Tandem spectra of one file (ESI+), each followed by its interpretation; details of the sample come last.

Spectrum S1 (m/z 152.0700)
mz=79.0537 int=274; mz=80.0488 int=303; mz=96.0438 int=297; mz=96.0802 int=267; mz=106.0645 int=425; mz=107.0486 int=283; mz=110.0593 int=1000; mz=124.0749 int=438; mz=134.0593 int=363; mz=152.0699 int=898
Composition C8H10NO2+; not identified further. (p = 0.99). RT 99 s.
Chance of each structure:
  0.06 1-(2-hydroxyethyl)-5-(hydroxymethyl)pyrrole-2-carbaldehyde, O=Cc1ccc(CO)n1CCO as [M+H-H2O]+
  0.04 7-acetyl-1,3-dihydroazepin-2-one, CC(=O)C1=CC=CCC(=O)N1 as [M+H]+
  0.90 other
Peak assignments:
  m/z 152.0699 C8H10NO2+ (precursor)
  m/z 134.0593 C8H8NO+ loss of H2O
  m/z 124.0749 C7H10NO+ loss of CO
  m/z 110.0593 C6H8NO+ loss of C2H2O
  m/z 107.0486 C7H7O+ loss of CH3NO
  m/z 106.0645 C7H8N+ loss of CH2O2
  m/z 96.0802 C6H10N+ loss of C2O2
  m/z 96.0438 C5H6NO+ loss of C3H4O
  m/z 80.0488 C5H6N+ loss of C3H4O2
  m/z 79.0537 C6H7+ loss of C2H3NO2

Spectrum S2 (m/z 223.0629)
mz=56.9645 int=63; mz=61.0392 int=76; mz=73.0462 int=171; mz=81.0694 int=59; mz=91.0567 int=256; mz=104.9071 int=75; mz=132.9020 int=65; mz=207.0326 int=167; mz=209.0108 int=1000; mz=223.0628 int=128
No annotation. RT 102 s.

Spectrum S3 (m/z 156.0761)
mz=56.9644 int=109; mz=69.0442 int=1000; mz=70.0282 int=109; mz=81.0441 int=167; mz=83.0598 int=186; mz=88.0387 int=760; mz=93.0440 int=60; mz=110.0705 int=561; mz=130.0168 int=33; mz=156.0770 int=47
[M+H]+, C6H9N3O2, NC(Cn1cccn1)C(=O)O, 3-(1-Pyrazolyl)-alanine [level 2]. RT 102 s.
Peak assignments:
  m/z 156.0770 C6H10N3O2+ (precursor)
  m/z 110.0705 C5H8N3+ loss of CH2O2
  m/z 88.0387 C3H6NO2+ loss of C3H4N2
  m/z 83.0598 C4H7N2+ loss of C2H3NO2
  m/z 81.0441 C4H5N2+ loss of C2H5NO2
  m/z 70.0282 C3H4NO+ loss of C3H6N2O
  m/z 69.0442 C3H5N2+ loss of C3H5NO2

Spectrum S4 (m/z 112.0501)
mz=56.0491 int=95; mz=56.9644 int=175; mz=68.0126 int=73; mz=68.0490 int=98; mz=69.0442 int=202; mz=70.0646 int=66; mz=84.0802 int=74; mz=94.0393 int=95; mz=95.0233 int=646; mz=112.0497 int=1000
Formula C4H5N3O, ion [M+H]+. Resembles Cytosine (N=c1ccnc(O)[nH]1) but not peak for peak; possibly an isomer. RT 102 s.
Peak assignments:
  m/z 112.0497 C4H6N3O+ (precursor)
  m/z 95.0233 C4H3N2O+ loss of NH3
  m/z 94.0393 C4H4N3+ loss of H2O
  m/z 69.0442 C3H5N2+ loss of HNCO
  m/z 68.0126 C3H2NO+ loss of CH4N2

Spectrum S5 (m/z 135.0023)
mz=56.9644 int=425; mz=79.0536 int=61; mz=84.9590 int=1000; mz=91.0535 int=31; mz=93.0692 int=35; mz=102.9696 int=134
Unassigned. RT 103 s.

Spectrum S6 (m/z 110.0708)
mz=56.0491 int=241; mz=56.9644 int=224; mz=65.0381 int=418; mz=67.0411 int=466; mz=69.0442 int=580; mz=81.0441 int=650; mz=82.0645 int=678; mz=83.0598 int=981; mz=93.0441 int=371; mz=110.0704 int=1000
Composition C5H8N3+; not identified further. May be an in-source fragment. (p = 1.00). RT 104 s.
Peak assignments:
  m/z 110.0704 C5H8N3+ (precursor)
  m/z 93.0441 C5H5N2+ loss of NH3
  m/z 83.0598 C4H7N2+ loss of HCN
  m/z 81.0441 C4H5N2+ loss of CH3N
  m/z 69.0442 C3H5N2+ loss of C2H3N
  m/z 56.0491 C3H6N+ loss of C2H2N2

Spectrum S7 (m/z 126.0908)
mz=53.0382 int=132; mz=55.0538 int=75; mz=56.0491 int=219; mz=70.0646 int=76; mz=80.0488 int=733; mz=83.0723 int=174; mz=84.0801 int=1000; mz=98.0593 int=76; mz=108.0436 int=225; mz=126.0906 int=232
Composition C7H12NO+; not identified further. (p = 1.00). RT 104 s.
Peak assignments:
  m/z 126.0906 C7H12NO+ (precursor)
  m/z 98.0593 C5H8NO+ loss of C2H4
  m/z 84.0801 C5H10N+ loss of C2H2O
  m/z 80.0488 C5H6N+ loss of C2H6O
  m/z 70.0646 C4H8N+ loss of C3H4O
  m/z 56.0491 C3H6N+ loss of C4H6O
  m/z 55.0538 C4H7+ loss of C3H5NO
  m/z 53.0382 C4H5+ loss of C3H7NO

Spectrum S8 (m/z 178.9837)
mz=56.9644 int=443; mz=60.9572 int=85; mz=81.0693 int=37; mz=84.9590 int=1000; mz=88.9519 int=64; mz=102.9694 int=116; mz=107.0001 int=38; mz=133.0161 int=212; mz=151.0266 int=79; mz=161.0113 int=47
No annotation. RT 106 s.

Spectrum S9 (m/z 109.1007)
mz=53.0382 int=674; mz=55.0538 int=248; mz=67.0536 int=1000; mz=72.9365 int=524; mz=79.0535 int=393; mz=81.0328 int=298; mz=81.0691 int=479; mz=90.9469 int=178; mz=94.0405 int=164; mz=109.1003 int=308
Composition C8H13+; not identified further. May be an in-source fragment. (p = 0.99). RT 106 s.
Peak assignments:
  m/z 109.1003 C8H13+ (precursor)
  m/z 81.0691 C6H9+ loss of C2H4
  m/z 79.0535 C6H7+ loss of C2H6
  m/z 67.0536 C5H7+ loss of C3H6
  m/z 55.0538 C4H7+ loss of C4H6
  m/z 53.0382 C4H5+ loss of C4H8

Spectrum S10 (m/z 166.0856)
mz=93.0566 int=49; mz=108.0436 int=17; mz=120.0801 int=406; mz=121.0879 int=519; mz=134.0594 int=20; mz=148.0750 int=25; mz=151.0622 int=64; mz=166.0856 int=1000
Likely formula C9H11NO2 ([M+H]+, ion C9H12NO2+). (p = 1.00). RT 107 s.
Peak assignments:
  m/z 166.0856 C9H12NO2+ (precursor)
  m/z 151.0622 C8H9NO2+•
  m/z 148.0750 C9H10NO+ loss of H2O
  m/z 121.0879 C8H11N+•
  m/z 120.0801 C8H10N+ loss of CH2O2

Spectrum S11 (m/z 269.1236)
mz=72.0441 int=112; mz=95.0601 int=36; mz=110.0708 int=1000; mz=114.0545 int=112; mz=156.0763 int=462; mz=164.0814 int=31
Putatively N-Acetyl-L-carnosine (C11H16N4O4, [M+H]+): c1nc[nH]c1CC(NC(=O)CCNC(C)=O)C(=O)O. RT 107 s.
Peak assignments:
  m/z 164.0814 C8H10N3O+
  m/z 156.0763 C6H10N3O2+
  m/z 114.0545 C5H8NO2+
  m/z 110.0708 C5H8N3+ histidine immonium
  m/z 95.0601 C5H7N2+
  m/z 72.0441 C3H6NO+

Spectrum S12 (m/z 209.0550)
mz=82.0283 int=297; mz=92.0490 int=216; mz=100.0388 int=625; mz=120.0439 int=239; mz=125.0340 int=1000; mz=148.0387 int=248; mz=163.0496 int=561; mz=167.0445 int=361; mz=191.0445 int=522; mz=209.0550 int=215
Composition C9H9N2O4+; not identified further. (p = 0.97). RT 110 s.
Peak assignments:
  m/z 209.0550 C9H9N2O4+ (precursor)
  m/z 191.0445 C9H7N2O3+ loss of H2O
  m/z 167.0445 C7H7N2O3+ loss of C2H2O
  m/z 163.0496 C8H7N2O2+ loss of CH2O2
  m/z 148.0387 C8H6NO2+ loss of CH3NO2
  m/z 125.0340 C5H5N2O2+ loss of C4H4O2
  m/z 120.0439 C7H6NO+ loss of C2H3NO3
  m/z 100.0388 C4H6NO2+
  m/z 92.0490 C6H6N+
  m/z 82.0283 C4H4NO+

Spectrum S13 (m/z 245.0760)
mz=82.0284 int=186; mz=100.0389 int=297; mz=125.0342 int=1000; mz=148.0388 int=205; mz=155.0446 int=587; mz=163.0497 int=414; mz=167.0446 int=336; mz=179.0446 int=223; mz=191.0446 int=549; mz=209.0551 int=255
Level 2: Pseudouridine | C9H12N2O6 | [M+H]+ | O=c1[nH]cc(C2OC(CO)C(O)C2O)c(=O)[nH]1. RT 110 s.
Peak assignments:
  m/z 191.0446 C9H7N2O3+ loss of 3 H2O
  m/z 179.0446 C8H7N2O3+ loss of CH6O3
  m/z 167.0446 C7H7N2O3+ loss of C2H6O3
  m/z 163.0497 C8H7N2O2+ loss of CH6O4
  m/z 155.0446 C6H7N2O3+ loss of C3H6O3
  m/z 148.0388 C8H6NO2+ loss of CH7NO4
  m/z 125.0342 C5H5N2O2+
  m/z 82.0284 C4H4NO+

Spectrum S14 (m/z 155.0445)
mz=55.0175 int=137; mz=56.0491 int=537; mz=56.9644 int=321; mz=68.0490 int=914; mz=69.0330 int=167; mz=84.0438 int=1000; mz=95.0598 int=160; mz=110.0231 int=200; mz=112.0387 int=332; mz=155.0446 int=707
Composition C6H7N2O3+; not identified further. (p = 1.00). RT 110 s.
Peak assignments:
  m/z 155.0446 C6H7N2O3+ (precursor)
  m/z 112.0387 C5H6NO2+ loss of HNCO
  m/z 110.0231 C5H4NO2+ loss of CH3NO
  m/z 84.0438 C4H6NO+ loss of C2HNO2
  m/z 69.0330 C4H5O+ loss of C2H2N2O2
  m/z 68.0490 C4H6N+ loss of C2HNO3
  m/z 56.0491 C3H6N+ loss of C3HNO3
  m/z 55.0175 C3H3O+

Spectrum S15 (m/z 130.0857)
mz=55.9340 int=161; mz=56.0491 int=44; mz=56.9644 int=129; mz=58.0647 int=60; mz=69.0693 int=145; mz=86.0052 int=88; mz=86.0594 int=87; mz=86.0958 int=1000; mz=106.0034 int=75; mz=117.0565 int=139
Composition C6H12NO2+; not identified further. May be an in-source fragment. (p = 0.97). RT 110 s.
Peak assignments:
  m/z 86.0958 C5H12N+ loss of CO2
  m/z 86.0594 C4H8NO+ loss of C2H4O
  m/z 69.0693 C5H9+ loss of CH3NO2
  m/z 58.0647 C3H8N+ loss of C3H4O2
  m/z 56.0491 C3H6N+ loss of C3H6O2

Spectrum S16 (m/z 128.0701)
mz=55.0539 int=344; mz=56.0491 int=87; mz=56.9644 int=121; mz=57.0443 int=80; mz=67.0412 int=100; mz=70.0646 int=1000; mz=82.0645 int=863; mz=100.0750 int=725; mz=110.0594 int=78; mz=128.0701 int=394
Composition C6H10NO2+; not identified further. (p = 0.99). RT 111 s.
Peak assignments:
  m/z 128.0701 C6H10NO2+ (precursor)
  m/z 110.0594 C6H8NO+ loss of H2O
  m/z 100.0750 C5H10NO+ loss of CO
  m/z 82.0645 C5H8N+ loss of CH2O2
  m/z 70.0646 C4H8N+ loss of C2H2O2
  m/z 56.0491 C3H6N+ loss of C3H4O2
  m/z 55.0539 C4H7+ loss of C2H3NO2

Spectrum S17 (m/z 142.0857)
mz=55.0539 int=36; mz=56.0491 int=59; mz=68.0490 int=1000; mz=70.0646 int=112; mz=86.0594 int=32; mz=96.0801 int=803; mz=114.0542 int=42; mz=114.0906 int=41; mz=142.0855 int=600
Composition C7H12NO2+; not identified further. May be an in-source fragment. (p = 1.00). RT 112 s.
Peak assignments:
  m/z 142.0855 C7H12NO2+ (precursor)
  m/z 114.0906 C6H12NO+ loss of CO
  m/z 114.0542 C5H8NO2+ loss of C2H4
  m/z 96.0801 C6H10N+ loss of CH2O2
  m/z 70.0646 C4H8N+ loss of C3H4O2
  m/z 68.0490 C4H6N+ loss of C3H6O2
  m/z 56.0491 C3H6N+ loss of C4H6O2

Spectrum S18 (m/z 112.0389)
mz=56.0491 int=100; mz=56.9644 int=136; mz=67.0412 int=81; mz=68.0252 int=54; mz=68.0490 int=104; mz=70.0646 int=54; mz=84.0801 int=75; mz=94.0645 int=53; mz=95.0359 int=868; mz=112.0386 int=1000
Composition C5H6NO2+; not identified further. (p = 1.00). RT 113 s.
Chance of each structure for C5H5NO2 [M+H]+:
  0.15 1-oxidopyridin-1-ium-3-ol, [O-][n+]1cccc(O)c1
  0.09 N-pyran-4-ylidenehydroxylamine, ON=c1ccocc1
  0.08 [O-][n+]1ccc(O)cc1 (in silico)
  0.68 other
Peak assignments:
  m/z 112.0386 C5H6NO2+ (precursor)
  m/z 95.0359 C5H5NO+•
  m/z 68.0490 C4H6N+ loss of CO2
  m/z 56.0491 C3H6N+ loss of C2O2

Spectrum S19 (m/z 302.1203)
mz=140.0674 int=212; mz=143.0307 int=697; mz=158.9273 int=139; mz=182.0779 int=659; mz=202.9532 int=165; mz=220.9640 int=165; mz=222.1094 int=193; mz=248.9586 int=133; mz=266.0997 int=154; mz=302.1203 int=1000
Likely formula C11H21NO7 ([M+Na]+, ion C11H21NNaO7+). (p = 0.95). RT 115 s.
Chance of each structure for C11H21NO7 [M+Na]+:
  0.13 CC(C)C(NC(C=O)C(O)C(O)C(O)CO)C(=O)O
  0.05 N-(1-deoxy-fructopyranos-1-yl)-valine betaine, CC(C)C(NCC1(O)OCC(O)C(O)C1O)C(=O)O
  0.82 other
Peak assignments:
  m/z 302.1203 C11H21NNaO7+ (precursor)
  m/z 222.1094 C10H17NNaO3+ loss of CH4O4
  m/z 182.0779 C7H13NNaO3+
  m/z 143.0307 C4H8NaO4+
  m/z 140.0674 C5H11NNaO2+

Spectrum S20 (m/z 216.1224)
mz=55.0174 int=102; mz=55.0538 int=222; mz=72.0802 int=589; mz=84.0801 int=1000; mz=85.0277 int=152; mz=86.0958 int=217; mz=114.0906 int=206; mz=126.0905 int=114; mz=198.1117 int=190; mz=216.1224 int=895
Composition C10H18NO4+; not identified further. (p = 0.99). RT 116 s.
Peak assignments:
  m/z 216.1224 C10H18NO4+ (precursor)
  m/z 198.1117 C10H16NO3+ loss of H2O
  m/z 126.0905 C7H12NO+ loss of C3H6O3
  m/z 114.0906 C6H12NO+
  m/z 86.0958 C5H12N+
  m/z 85.0277 C4H5O2+
  m/z 84.0801 C5H10N+
  m/z 72.0802 C4H10N+
  m/z 55.0538 C4H7+
  m/z 55.0174 C3H3O+

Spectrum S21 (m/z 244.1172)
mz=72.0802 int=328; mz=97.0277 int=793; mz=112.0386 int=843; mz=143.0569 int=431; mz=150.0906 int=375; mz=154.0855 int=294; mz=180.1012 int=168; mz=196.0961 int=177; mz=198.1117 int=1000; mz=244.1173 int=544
Composition C11H18NO5+; not identified further. (p = 0.98). RT 116 s.
Peak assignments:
  m/z 244.1173 C11H18NO5+ (precursor)
  m/z 198.1117 C10H16NO3+ loss of CH2O2
  m/z 196.0961 C10H14NO3+ loss of CH4O2
  m/z 180.1012 C10H14NO2+ loss of CH2O2 + H2O
  m/z 154.0855 C8H12NO2+ loss of C3H6O3
  m/z 150.0906 C9H12NO+ loss of C2H6O4
  m/z 112.0386 C5H6NO2+
  m/z 97.0277 C5H5O2+
  m/z 72.0802 C4H10N+

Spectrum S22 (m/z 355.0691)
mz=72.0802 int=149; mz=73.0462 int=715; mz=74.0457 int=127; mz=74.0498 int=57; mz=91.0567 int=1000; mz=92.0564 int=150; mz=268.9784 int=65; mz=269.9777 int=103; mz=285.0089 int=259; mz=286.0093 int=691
No confident match or formula. RT 118 s.

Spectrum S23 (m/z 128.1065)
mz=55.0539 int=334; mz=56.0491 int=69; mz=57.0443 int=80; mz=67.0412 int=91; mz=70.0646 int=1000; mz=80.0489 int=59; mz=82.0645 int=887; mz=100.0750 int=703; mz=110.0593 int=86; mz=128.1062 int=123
Composition C7H14NO+; not identified further. (p = 0.92). RT 118 s.
Peak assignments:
  m/z 128.1062 C7H14NO+ (precursor)
  m/z 100.0750 C5H10NO+ loss of C2H4
  m/z 82.0645 C5H8N+ loss of C2H6O
  m/z 80.0489 C5H6N+ loss of C2H8O
  m/z 70.0646 C4H8N+ loss of C3H6O
  m/z 56.0491 C3H6N+ loss of C4H8O
  m/z 55.0539 C4H7+ loss of C3H7NO

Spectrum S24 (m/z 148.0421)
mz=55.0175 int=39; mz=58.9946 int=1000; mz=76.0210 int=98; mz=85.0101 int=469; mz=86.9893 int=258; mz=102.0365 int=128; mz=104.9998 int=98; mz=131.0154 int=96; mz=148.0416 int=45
Composition C5H10NO2S+; not identified further. (p = 1.00). RT 118 s.
Peak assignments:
  m/z 148.0416 C5H10NO2S+ (precursor)
  m/z 131.0154 C5H7O2S+ loss of NH3
  m/z 104.9998 C3H5O2S+ loss of C2H5N
  m/z 102.0365 C4H8NS+ loss of CH2O2
  m/z 86.9893 C3H3OS+ loss of C2H7NO
  m/z 85.0101 C4H5S+ loss of CH5NO2
  m/z 76.0210 C2H6NS+ loss of C3H4O2
  m/z 58.9946 C2H3S+ loss of C3H7NO2

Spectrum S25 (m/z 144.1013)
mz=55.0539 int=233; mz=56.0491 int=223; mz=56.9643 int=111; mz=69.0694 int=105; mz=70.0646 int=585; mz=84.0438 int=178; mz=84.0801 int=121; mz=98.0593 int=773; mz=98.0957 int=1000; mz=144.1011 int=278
Composition C7H14NO2+; not identified further. (p = 0.99). RT 119 s.
Peak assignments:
  m/z 144.1011 C7H14NO2+ (precursor)
  m/z 98.0957 C6H12N+ loss of CH2O2
  m/z 98.0593 C5H8NO+ loss of C2H6O
  m/z 84.0801 C5H10N+ loss of C2H4O2
  m/z 84.0438 C4H6NO+ loss of C3H8O
  m/z 70.0646 C4H8N+ loss of C3H6O2
  m/z 69.0694 C5H9+ loss of C2H5NO2
  m/z 56.0491 C3H6N+ loss of C4H8O2
  m/z 55.0539 C4H7+ loss of C3H7NO2

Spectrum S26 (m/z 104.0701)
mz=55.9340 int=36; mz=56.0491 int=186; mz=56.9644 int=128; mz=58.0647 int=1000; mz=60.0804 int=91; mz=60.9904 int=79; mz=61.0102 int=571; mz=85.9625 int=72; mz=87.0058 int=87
Likely formula C4H9NO2 ([M+H]+, ion C4H10NO2+). Likely class: Carboxylic acids and derivatives. (p = 0.99). RT 119 s.
Chance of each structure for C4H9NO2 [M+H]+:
  0.10 2-aminobutyric acid, CCC(N)C(=O)O
  0.03 N-Ethylglycine, CCNCC(=O)O
  0.03 Dimethylglycine, CN(C)CC(=O)O
  0.84 other
Peak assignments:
  m/z 60.0804 C3H10N+ loss of CO2
  m/z 58.0647 C3H8N+ loss of CH2O2
  m/z 56.0491 C3H6N+ loss of CH4O2

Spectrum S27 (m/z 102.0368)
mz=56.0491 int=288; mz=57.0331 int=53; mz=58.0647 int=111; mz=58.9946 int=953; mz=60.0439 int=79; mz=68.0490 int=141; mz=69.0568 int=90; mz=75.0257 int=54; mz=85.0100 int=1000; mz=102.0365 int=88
Composition C4H8NS+; not identified further. May be an in-source fragment. (p = 1.00). RT 120 s.
Peak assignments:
  m/z 102.0365 C4H8NS+ (precursor)
  m/z 85.0100 C4H5S+ loss of NH3
  m/z 75.0257 C3H7S+ loss of HCN
  m/z 68.0490 C4H6N+ loss of H2S
  m/z 58.9946 C2H3S+ loss of C2H5N
  m/z 58.0647 C3H8N+ loss of CS
  m/z 56.0491 C3H6N+ loss of CH2S

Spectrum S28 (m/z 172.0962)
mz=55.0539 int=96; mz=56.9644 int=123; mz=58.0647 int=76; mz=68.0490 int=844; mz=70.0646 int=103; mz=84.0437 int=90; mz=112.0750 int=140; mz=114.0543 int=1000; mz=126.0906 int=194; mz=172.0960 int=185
Composition C8H14NO3+; not identified further. (p = 1.00). RT 120 s.
Peak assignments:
  m/z 172.0960 C8H14NO3+ (precursor)
  m/z 126.0906 C7H12NO+ loss of CH2O2
  m/z 114.0543 C5H8NO2+ loss of C3H6O
  m/z 112.0750 C6H10NO+ loss of C2H4O2
  m/z 84.0437 C4H6NO+ loss of C4H8O2
  m/z 70.0646 C4H8N+
  m/z 68.0490 C4H6N+
  m/z 58.0647 C3H8N+
  m/z 55.0539 C4H7+

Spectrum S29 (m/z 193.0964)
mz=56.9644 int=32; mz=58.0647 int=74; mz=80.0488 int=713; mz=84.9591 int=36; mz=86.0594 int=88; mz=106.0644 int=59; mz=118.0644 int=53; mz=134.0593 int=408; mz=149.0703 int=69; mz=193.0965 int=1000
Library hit: 3-Hydroxycotinine; C10H12N2O2; [M+H]+; CN1C(=O)C(O)CC1c1cccnc1. RT 123 s.
Peak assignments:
  m/z 193.0965 C10H13N2O2+ (precursor)
  m/z 149.0703 C8H9N2O+ loss of C2H4O
  m/z 134.0593 C8H8NO+ loss of C2H5NO
  m/z 118.0644 C8H8N+ loss of C2H5NO2
  m/z 106.0644 C7H8N+ loss of C3H5NO2
  m/z 86.0594 C4H8NO+
  m/z 80.0488 C5H6N+
  m/z 58.0647 C3H8N+

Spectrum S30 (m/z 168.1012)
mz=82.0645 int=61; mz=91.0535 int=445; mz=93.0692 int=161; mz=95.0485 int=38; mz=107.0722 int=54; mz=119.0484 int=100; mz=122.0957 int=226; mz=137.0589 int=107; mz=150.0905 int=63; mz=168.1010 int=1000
Likely formula C9H13NO2 ([M+H]+, ion C9H14NO2+). (p = 0.92). RT 123 s.
Chance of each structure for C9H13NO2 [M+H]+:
  0.39 Ecgonidine, CN1C2CC=C(C(=O)O)C1CC2
  0.06 8-methyl-8-azabicyclo[3.2.1]oct-2-ene-1-carboxylic acid, CN1C2CC=CC1(C(=O)O)CC2
  0.03 6-methyl-6-azatricyclo[3.2.1.02,4]octane-7-carboxylic acid, CN1C2CC(C3CC32)C1C(=O)O
  0.52 other
Peak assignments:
  m/z 168.1010 C9H14NO2+ (precursor)
  m/z 150.0905 C9H12NO+ loss of H2O
  m/z 137.0589 C8H9O2+ loss of CH5N
  m/z 122.0957 C8H12N+ loss of CH2O2
  m/z 119.0484 C8H7O+ loss of CH7NO
  m/z 107.0722 C7H9N+•
  m/z 95.0485 C6H7O+ loss of C3H7NO
  m/z 93.0692 C7H9+ loss of C2H5NO2
  m/z 91.0535 C7H7+ loss of C2H7NO2
  m/z 82.0645 C5H8N+ loss of C4H6O2

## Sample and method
Sample origin: Homo sapiens
MS platform: Orbitrap Fusion Lumos
Sample metadata: extract: cold ethanol protein precipitation; method: C18 HSS T3, positive mode; material: plasma (NIST SRM 1950)
Title: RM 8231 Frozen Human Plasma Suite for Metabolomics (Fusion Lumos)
